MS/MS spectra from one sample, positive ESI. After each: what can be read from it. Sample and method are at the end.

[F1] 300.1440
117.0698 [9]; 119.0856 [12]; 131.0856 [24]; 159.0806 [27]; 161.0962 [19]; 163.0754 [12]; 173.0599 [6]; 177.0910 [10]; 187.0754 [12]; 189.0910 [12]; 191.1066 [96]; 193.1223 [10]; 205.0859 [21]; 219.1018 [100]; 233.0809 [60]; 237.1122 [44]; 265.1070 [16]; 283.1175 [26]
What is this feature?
C14H22NO6+; most likely C14H18O6 as [M+NH4]+. No structure assigned. tR 5.0 min.
Fragment ions: m/z 283.1175 C14H19O6+ (NH3 lost) | m/z 265.1070 C14H17O5+ (H2O + NH3 lost) | m/z 237.1122 C13H17O4+ (CH5NO2 lost) | m/z 233.0809 C13H13O4+ (CH9NO2 lost) | m/z 219.1018 C13H15O3+ (CH7NO3 lost) | m/z 205.0859 C12H13O3+ (C2H9NO3 lost) | m/z 193.1223 C12H17O2+ (C2H5NO4 lost) | m/z 191.1066 C12H15O2+ (C2H7NO4 lost) | m/z 189.0910 C12H13O2+ (C2H9NO4 lost) | m/z 187.0754 C12H11O2+ (C2H11NO4 lost) | m/z 177.0910 C11H13O2+ (C3H9NO4 lost) | m/z 173.0599 C11H9O2+ (C3H13NO4 lost) | m/z 163.0754 C10H11O2+ (C4H11NO4 lost) | m/z 161.0962 C11H13O+ (C3H9NO5 lost) | m/z 159.0806 C11H11O+ (C3H11NO5 lost) | m/z 131.0856 C10H11+ (C4H11NO6 lost) | m/z 119.0856 C9H11+ (C5H11NO6 lost) | m/z 117.0698 C9H9+ (C5H13NO6 lost)

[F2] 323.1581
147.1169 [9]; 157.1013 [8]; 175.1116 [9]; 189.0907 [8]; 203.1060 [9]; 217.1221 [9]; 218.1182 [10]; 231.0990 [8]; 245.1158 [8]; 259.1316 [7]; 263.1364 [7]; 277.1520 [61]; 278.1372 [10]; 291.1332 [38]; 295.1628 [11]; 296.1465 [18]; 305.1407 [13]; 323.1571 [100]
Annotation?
The ion is C14H24N2NaO5+. This ion alone may not settle the call. tR 5.0 min.
Fragment ions: m/z 323.1571 C14H24N2NaO5+ precursor | m/z 296.1465 C13H23NNaO5+ (HCN lost) | m/z 295.1628 C13H24N2NaO4+ (CO lost) | m/z 278.1372 C13H21NNaO4+ (CH3NO lost) | m/z 277.1520 C13H22N2NaO3+ (CH2O2 lost) | m/z 263.1364 C12H20N2NaO3+ (C2H4O2 lost) | m/z 245.1158 C13H18NaO3+ (CH6N2O2 lost) | m/z 231.0990 C12H16NaO3+ (C2H8N2O2 lost) | m/z 218.1182 C13H16NO2+ (CH8NNaO3 lost) | m/z 203.1060 C13H15O2+ (CH9N2NaO3 lost) | m/z 189.0907 C12H13O2+ (C2H11N2NaO3 lost) | m/z 175.1116 C12H15O+ (C2H9N2NaO4 lost) | m/z 157.1013 C12H13+ (C2H11N2NaO5 lost) | m/z 147.1169 C11H15+ (C3H9N2NaO5 lost)

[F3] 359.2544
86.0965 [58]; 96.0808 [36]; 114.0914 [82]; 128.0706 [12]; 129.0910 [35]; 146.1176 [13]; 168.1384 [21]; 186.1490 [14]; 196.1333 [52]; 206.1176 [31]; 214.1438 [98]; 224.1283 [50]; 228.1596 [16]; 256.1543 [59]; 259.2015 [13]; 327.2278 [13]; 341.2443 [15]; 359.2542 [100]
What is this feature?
C18H35N2O5+; most likely C18H34N2O5 as [M+H]+. No structure assigned. tR 5.0 min.
Fragment ions: m/z 359.2542 C18H35N2O5+ precursor | m/z 341.2443 C18H33N2O4+ (H2O lost) | m/z 327.2278 C17H31N2O4+ (CH4O lost) | m/z 259.2015 C13H27N2O3+ (C5H8O2 lost) | m/z 256.1543 C13H22NO4+ (C5H13NO lost) | m/z 228.1596 C12H22NO3+ (C6H13NO2 lost) | m/z 214.1438 C11H20NO3+ (C7H15NO2 lost) | m/z 196.1333 C11H18NO2+ (C7H17NO3 lost) | m/z 186.1490 C10H20NO2+ (C8H15NO3 lost) | m/z 168.1384 C10H18NO+ (C8H17NO4 lost) | m/z 146.1176 C7H16NO2+ | m/z 129.0910 C7H13O2+ | m/z 128.0706 C6H10NO2+ | m/z 114.0914 C6H12NO+ | m/z 96.0808 C6H10N+ | m/z 86.0965 C5H12N+

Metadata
Source given for the study: environmental samples
Acquired on: Q Exactive
Method: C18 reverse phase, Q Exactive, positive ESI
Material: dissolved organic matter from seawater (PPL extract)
Extract: solid phase extraction (PPL), methanol
Dataset: Lab ETNP 2017 and 2018
